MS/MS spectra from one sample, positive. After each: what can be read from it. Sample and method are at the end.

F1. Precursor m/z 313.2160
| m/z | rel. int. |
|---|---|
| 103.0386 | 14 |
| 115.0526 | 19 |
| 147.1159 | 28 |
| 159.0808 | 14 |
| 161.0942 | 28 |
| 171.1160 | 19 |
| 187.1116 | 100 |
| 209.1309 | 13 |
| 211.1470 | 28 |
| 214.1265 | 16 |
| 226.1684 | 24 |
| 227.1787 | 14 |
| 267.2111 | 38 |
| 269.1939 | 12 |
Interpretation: Composition C21H29O2+; not identified further. (p = 0.97). RT 1.6 min.
Assigned peaks: m/z 147.1159 C11H15+ (C10H14O2 lost); m/z 159.0808 C11H11O+ (C10H18O lost); m/z 171.1160 C13H15+ (C8H14O2 lost); m/z 187.1116 C13H15O+ (C8H14O lost); m/z 211.1470 C16H19+ (C5H10O2 lost); m/z 227.1787 C17H23+ (C4H6O2 lost); m/z 267.2111 C20H27+ (CH2O2 lost)
Ranked candidates for C21H28O2 [M+H]+: Inonotusic acid, CC(=O)C12CCCC(C)(C)C1CC(=O)c1cc(C(C)C)ccc12 (0.09); CC1(C)CC2=C3C=CC4(C)C(CCC4(C)O)C3CCC2=CC1=O (0.04); other (0.87)

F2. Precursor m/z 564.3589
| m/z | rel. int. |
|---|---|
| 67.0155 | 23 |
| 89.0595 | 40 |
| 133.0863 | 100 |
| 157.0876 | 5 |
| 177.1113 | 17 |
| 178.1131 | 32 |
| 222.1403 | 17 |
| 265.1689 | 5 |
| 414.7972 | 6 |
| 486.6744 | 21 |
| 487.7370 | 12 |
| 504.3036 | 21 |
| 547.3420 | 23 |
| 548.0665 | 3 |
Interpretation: Composition C24H54NO13+; not identified further. (p = 0.92). RT 3.2 min.
Assigned peaks: m/z 89.0595 C4H9O2+; m/z 133.0863 C6H13O3+; m/z 177.1113 C8H17O4+; m/z 222.1403 C17H18+•; m/z 504.3036 C21H46NO12+ (C3H8O lost)

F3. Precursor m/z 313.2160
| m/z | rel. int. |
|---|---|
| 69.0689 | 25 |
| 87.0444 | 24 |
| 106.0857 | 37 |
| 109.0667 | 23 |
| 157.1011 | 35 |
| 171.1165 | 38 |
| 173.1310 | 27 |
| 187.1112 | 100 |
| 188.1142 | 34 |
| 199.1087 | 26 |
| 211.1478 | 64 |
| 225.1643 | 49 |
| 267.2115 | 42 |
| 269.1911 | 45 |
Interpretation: Composition C21H29O2+; not identified further. (p = 0.99). RT 4.3 min.
Assigned peaks: m/z 69.0689 C5H9+; m/z 87.0444 C4H7O2+; m/z 157.1011 C12H13+ (C9H16O2 lost); m/z 171.1165 C13H15+ (C8H14O2 lost); m/z 187.1112 C13H15O+ (C8H14O lost); m/z 211.1478 C16H19+ (C5H10O2 lost); m/z 225.1643 C17H21+ (C4H8O2 lost); m/z 267.2115 C20H27+ (CH2O2 lost); m/z 269.1911 C19H25O+ (C2H4O lost)
Ranked candidates: C=C(O)C1(C)CCCC2(C)c3ccc(C(C)C)cc3C(=O)CC12 as [M+H]+ (0.13); Inonotusic acid, CC(=O)C12CCCC(C)(C)C1CC(=O)c1cc(C(C)C)ccc12 as [M+H]+ (0.10); COC(=O)C1(C)CCCC2(C)c3ccc(C(C)C)cc3C(O)CC12 as [M+H-H2O]+ (0.04); other (0.73)

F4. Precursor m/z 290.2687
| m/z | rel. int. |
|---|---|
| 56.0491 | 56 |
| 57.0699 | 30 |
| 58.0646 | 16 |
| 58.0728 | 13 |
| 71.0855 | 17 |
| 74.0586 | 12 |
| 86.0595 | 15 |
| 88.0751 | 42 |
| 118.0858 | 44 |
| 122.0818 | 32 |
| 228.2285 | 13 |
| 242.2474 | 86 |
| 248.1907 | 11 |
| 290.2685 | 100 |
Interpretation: Composition C16H36NO3+; not identified further. (p = 0.99). RT 8.3 min.
Assigned peaks: m/z 56.0491 C3H6N+; m/z 57.0699 C4H9+; m/z 58.0646 C3H8N+; m/z 71.0855 C5H11+; m/z 86.0595 C4H8NO+; m/z 88.0751 C4H10NO+; m/z 118.0858 C5H12NO2+ (C11H24O lost); m/z 122.0818 C4H12NO3+ (C12H24 lost); m/z 242.2474 C15H32NO+ (CH4O2 lost); m/z 290.2685 C16H36NO3+ precursor
Ranked candidates for C16H35NO3 [M+H]+: N,N-bis(2-hydroxyethyl)dodecan-1-amine oxide, CCCCCCCCCCCC[N+]([O-])(CCO)CCO (0.31); other (0.69)

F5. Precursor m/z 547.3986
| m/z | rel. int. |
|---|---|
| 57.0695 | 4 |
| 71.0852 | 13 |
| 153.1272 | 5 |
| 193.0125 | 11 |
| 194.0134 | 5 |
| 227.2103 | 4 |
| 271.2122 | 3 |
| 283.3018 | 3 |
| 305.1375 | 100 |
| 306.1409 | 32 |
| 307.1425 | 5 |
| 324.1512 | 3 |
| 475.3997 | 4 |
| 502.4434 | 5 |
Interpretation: Level 2: Tris(2-ethylhexyl)trimellitate | C33H54O6 | [M+H]+ | CCCCC(CC)COC(=O)c1ccc(C(=O)OCC(CC)CCCC)c(C(=O)OCC(CC)CCCC)c1 No standard was run, so an isomer is possible. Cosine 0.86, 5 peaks. RT 11.2 min.
Assigned peaks: m/z 57.0695 C4H9+; m/z 71.0852 C5H11+; m/z 193.0125 C9H5O5+; m/z 305.1375 C17H21O5+

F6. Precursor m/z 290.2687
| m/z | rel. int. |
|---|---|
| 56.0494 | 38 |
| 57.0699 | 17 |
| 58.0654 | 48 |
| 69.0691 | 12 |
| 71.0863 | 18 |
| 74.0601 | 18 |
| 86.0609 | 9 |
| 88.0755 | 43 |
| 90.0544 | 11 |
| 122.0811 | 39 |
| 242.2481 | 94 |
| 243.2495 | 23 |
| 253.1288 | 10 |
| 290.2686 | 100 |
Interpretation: Composition C16H36NO3+; not identified further. (p = 0.96). RT 14.3 min.
Assigned peaks: m/z 56.0494 C3H6N+; m/z 57.0699 C4H9+; m/z 58.0654 C3H8N+; m/z 69.0691 C5H9+; m/z 71.0863 C5H11+; m/z 74.0601 C3H8NO+; m/z 86.0609 C4H8NO+; m/z 88.0755 C4H10NO+; m/z 90.0544 C3H8NO2+; m/z 122.0811 C4H12NO3+ (C12H24 lost); m/z 242.2481 C15H32NO+ (CH4O2 lost); m/z 290.2686 C16H36NO3+ precursor

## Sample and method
Organism: Tunicata
Acquired on: 6545 Q-TOF LC/MS
Preparation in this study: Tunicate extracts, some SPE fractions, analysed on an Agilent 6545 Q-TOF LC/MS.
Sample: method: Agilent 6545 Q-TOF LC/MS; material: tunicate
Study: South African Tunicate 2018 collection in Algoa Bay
